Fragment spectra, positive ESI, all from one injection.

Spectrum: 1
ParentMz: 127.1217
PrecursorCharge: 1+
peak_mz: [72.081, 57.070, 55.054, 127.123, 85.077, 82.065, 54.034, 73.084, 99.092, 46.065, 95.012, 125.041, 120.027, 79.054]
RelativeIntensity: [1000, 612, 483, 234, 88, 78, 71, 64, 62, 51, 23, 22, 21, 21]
assignment: ["C4H10N+ (loss of C3H5N)", "C4H9+ (loss of C3H6N2)", "C4H7+ (loss of C3H8N2)", "precursor", "C4H9N2+ (loss of C3H6)", "C5H8N+ (loss of C2H7N)", "C3H4N+ (loss of C4H11N)", null, "C5H11N2+ (loss of C2H4)", "C2H8N+ (loss of C5H7N)", null, null, null, null]
Interpretation: C7H15N2+; most likely C7H14N2 as [M+H]+. No structure assigned. (p = 0.96). Retention 6.8 min.
Possible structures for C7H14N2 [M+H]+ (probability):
N'-butyl-N-ethylmethanediimine, CCCCN=C=NCC: 6%
CCN=C=NCC(C)C (in silico): 6%
N-butan-2-ylidene-N'-ethylmethanimidamide, CCN=CN=C(C)CC: 3%
N'-tert-butyl-N-ethylmethanediimine, CCN=C=NC(C)(C)C: 3%
not listed: 82%

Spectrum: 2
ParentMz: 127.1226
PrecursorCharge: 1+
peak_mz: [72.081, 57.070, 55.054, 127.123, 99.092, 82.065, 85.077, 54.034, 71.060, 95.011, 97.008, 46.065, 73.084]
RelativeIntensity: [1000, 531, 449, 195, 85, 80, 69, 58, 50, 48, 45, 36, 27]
assignment: ["C4H10N+ (loss of C3H5N)", "C4H9+ (loss of C3H6N2)", "C4H7+ (loss of C3H8N2)", "precursor", "C5H11N2+ (loss of C2H4)", "C5H8N+ (loss of C2H7N)", "C4H9N2+ (loss of C3H6)", "C3H4N+ (loss of C4H11N)", "C3H7N2+ (loss of C4H8)", null, null, null, null]
Interpretation: C7H15N2+; most likely C7H14N2 as [M+H]+. No structure assigned. (p = 0.90). Retention 7.0 min.

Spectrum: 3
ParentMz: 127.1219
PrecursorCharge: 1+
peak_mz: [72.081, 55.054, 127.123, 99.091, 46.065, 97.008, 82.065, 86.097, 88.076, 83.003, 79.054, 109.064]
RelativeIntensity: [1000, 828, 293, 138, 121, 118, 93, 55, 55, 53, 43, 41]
assignment: ["C4H10N+ (loss of C3H5N)", "C4H7+ (loss of C3H8N2)", "precursor", "C5H11N2+ (loss of C2H4)", "C2H8N+ (loss of C5H7N)", null, "C5H8N+ (loss of C2H7N)", null, null, null, null, null]
Interpretation: C7H15N2+; most likely C7H14N2 as [M+H]+. No structure assigned. (p = 0.91). Retention 5.8 min.
Possible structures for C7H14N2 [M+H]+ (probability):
N'-butyl-N-ethylmethanediimine, CCCCN=C=NCC: 6%
CCN=C=NCC(C)C (in silico): 6%
N-butan-2-ylidene-N'-ethylmethanimidamide, CCN=CN=C(C)CC: 3%
N'-tert-butyl-N-ethylmethanediimine, CCN=C=NC(C)(C)C: 3%
not listed: 82%

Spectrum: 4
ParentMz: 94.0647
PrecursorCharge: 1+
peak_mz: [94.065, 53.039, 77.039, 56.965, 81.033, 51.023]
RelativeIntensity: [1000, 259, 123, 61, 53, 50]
assignment: ["precursor", "C4H5+ (loss of C2H3N)", "C6H5+ (loss of NH3)", null, null, "C4H3+ (loss of C2H5N)"]
Interpretation: The ion is C6H8N+. (p = 1.00). Retention 5.7 min.

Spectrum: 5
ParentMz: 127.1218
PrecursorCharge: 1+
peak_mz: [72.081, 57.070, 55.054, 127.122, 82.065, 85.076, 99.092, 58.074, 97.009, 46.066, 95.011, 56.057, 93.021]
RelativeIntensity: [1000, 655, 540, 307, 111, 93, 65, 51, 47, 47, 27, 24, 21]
assignment: ["C4H10N+ (loss of C3H5N)", "C4H9+ (loss of C3H6N2)", "C4H7+ (loss of C3H8N2)", "precursor", "C5H8N+ (loss of C2H7N)", "C4H9N2+ (loss of C3H6)", "C5H11N2+ (loss of C2H4)", null, null, "C2H8N+ (loss of C5H7N)", null, null, null]
Interpretation: C7H15N2+; most likely C7H14N2 as [M+H]+. No structure assigned. (p = 0.96). Retention 6.9 min.
Possible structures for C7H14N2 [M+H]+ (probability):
N'-butyl-N-ethylmethanediimine, CCCCN=C=NCC: 6%
CCN=C=NCC(C)C (in silico): 6%
N-butan-2-ylidene-N'-ethylmethanimidamide, CCN=CN=C(C)CC: 3%
N'-tert-butyl-N-ethylmethanediimine, CCN=C=NC(C)(C)C: 3%
not listed: 82%

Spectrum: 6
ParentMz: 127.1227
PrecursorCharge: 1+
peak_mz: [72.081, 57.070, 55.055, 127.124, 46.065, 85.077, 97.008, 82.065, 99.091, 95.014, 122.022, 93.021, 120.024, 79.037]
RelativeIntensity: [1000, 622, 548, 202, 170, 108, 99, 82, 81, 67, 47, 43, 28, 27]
assignment: ["C4H10N+ (loss of C3H5N)", "C4H9+ (loss of C3H6N2)", "C4H7+ (loss of C3H8N2)", "precursor", "C2H8N+ (loss of C5H7N)", "C4H9N2+ (loss of C3H6)", null, "C5H8N+ (loss of C2H7N)", "C5H11N2+ (loss of C2H4)", null, null, null, null, null]
Interpretation: C7H15N2+; most likely C7H14N2 as [M+H]+. No structure assigned. (p = 0.95). Retention 6.0 min.
Possible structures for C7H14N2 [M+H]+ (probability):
N'-butyl-N-ethylmethanediimine, CCCCN=C=NCC: 6%
CCN=C=NCC(C)C (in silico): 6%
N-butan-2-ylidene-N'-ethylmethanimidamide, CCN=CN=C(C)CC: 3%
N'-tert-butyl-N-ethylmethanediimine, CCN=C=NC(C)(C)C: 3%
not listed: 82%

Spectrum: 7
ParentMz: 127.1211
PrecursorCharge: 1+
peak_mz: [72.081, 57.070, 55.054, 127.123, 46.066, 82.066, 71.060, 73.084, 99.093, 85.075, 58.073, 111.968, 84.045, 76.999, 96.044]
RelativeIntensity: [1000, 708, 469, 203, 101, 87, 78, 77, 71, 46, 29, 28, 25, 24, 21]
assignment: ["C4H10N+ (loss of C3H5N)", "C4H9+ (loss of C3H6N2)", "C4H7+ (loss of C3H8N2)", "precursor", "C2H8N+ (loss of C5H7N)", "C5H8N+ (loss of C2H7N)", "C3H7N2+ (loss of C4H8)", null, null, null, null, null, null, null, null]
Interpretation: C7H15N2+; most likely C7H14N2 as [M+H]+. No structure assigned. (p = 0.96). Retention 6.2 min.
Possible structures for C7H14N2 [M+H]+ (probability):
N'-butyl-N-ethylmethanediimine, CCCCN=C=NCC: 6%
CCN=C=NCC(C)C (in silico): 6%
N-butan-2-ylidene-N'-ethylmethanimidamide, CCN=CN=C(C)CC: 3%
N'-tert-butyl-N-ethylmethanediimine, CCN=C=NC(C)(C)C: 3%
not listed: 82%

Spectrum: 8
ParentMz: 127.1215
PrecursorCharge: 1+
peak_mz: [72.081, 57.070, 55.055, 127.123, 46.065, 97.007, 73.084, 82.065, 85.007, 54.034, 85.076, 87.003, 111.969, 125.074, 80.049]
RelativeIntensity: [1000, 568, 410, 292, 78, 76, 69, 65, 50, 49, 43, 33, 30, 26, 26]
assignment: ["C4H10N+ (loss of C3H5N)", "C4H9+ (loss of C3H6N2)", "C4H7+ (loss of C3H8N2)", "precursor", "C2H8N+ (loss of C5H7N)", null, null, "C5H8N+ (loss of C2H7N)", null, "C3H4N+ (loss of C4H11N)", "C4H9N2+ (loss of C3H6)", null, null, null, null]
Interpretation: C7H15N2+; most likely C7H14N2 as [M+H]+. No structure assigned. (p = 0.95). Retention 6.2 min.
Possible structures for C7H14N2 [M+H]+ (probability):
N'-butyl-N-ethylmethanediimine, CCCCN=C=NCC: 6%
CCN=C=NCC(C)C (in silico): 6%
N-butan-2-ylidene-N'-ethylmethanimidamide, CCN=CN=C(C)CC: 3%
N'-tert-butyl-N-ethylmethanediimine, CCN=C=NC(C)(C)C: 3%
not listed: 82%

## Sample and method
Source: Taonia atomaria
Mass spectrometer: LCMS-qTOF
Preparation in this study: Algal surface extracted for 5 seconds with methanol; analysed by LC-qTOF mass spectrometry.
Material: algal surface extract
Extract: methanol, 5 s surface rinse
Data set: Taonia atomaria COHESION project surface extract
Keywords: Seaweed, Surface, Brown algae, Surface metabolites
